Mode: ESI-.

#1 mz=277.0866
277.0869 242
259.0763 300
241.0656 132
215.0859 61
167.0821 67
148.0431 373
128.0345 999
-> C10H18N2O5S, seen as [M-H]-. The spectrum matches gamma-Glutamylmethionine, CSCCC(N=C(O)CCC(N)C(=O)O)C(=O)O (MSI level 2). Class: Carboxylic acids and derivatives. Retention time: 558 s.
Annotated peaks: 128.0345 C5H6NO3- | 148.0431 C5H10NO2S- | 167.0821 C8H11N2O2- | 215.0859 C9H15N2O2S- (CH2O3 lost) | 241.0656 C10H13N2O3S- (2 H2O lost) | 259.0763 C10H15N2O4S- (H2O lost) | 277.0869 precursor

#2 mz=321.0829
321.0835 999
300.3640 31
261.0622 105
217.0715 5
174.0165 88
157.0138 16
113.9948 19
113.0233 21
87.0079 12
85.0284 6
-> Composition C12H17O10-; not identified further. (p = 0.98). Retention time: 620 s.
Annotated peaks: 87.0079 C3H3O3- | 157.0138 C6H5O5- | 174.0165 C6H6O6-• | 217.0715 C9H13O6- | 261.0622 C10H13O8- (C2H4O2 lost) | 321.0835 precursor

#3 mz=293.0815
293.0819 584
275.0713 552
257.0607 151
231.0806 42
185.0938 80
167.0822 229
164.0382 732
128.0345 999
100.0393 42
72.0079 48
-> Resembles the [M-H]- spectrum of gamma-Glutamylmethionine (CSCCC(N=C(O)CCC(N)C(=O)O)C(=O)O, m/z 277.0864); the precursor differs by +O. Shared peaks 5, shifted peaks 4. Ion C10H17N2O6S-, neutral C10H18N2O6S. Reads as an extra oxygen (hydroxylated or oxidized form). Retention time: 679 s.
Annotated peaks: 128.0345 C5H6NO3- | 164.0382 C5H10NO3S- | 167.0822 C8H11N2O2- | 231.0806 C9H15N2O3S- (CH2O3 lost) | 257.0607 C10H13N2O4S- (2 H2O lost) | 275.0713 C10H15N2O5S- (H2O lost) | 293.0819 precursor

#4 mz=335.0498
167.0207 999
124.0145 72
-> Composition C10H7N8O6-; not identified further. (p = 0.95). Retention time: 580 s.
Annotated peaks: 167.0207 C5H3N4O3-

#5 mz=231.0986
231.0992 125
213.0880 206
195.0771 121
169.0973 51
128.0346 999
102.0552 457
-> Composition C9H15N2O5-; not identified further. (p = 1.00). Retention time: 631 s.
Annotated peaks: 102.0552 C4H8NO2- | 128.0346 C5H6NO3- | 195.0771 C9H11N2O3- (2 H2O lost) | 213.0880 C9H13N2O4- (H2O lost) | 231.0992 precursor

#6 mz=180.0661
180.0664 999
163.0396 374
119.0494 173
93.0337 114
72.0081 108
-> Level 2: Tyrosine | C9H11NO3 | [M-H]- | NC(Cc1ccc(O)cc1)C(=O)O. Retention time: 569 s.
Annotated peaks: 119.0494 C8H7O- (CH3NO2 lost) | 163.0396 C9H7O3- (NH3 lost) | 180.0664 precursor

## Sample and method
Organism: Homo sapiens
Mass spectrometer: Thermo Q Exactive HF hybrid Orbitrap
Material: feces
Clinical group: peanut allergic
Time: infancy
This injection: chromatography: HILIC; SeQuant ZIC-pHILIC (150 x 2.1 mm,5um); allergic infant: Allergic infant
Dataset: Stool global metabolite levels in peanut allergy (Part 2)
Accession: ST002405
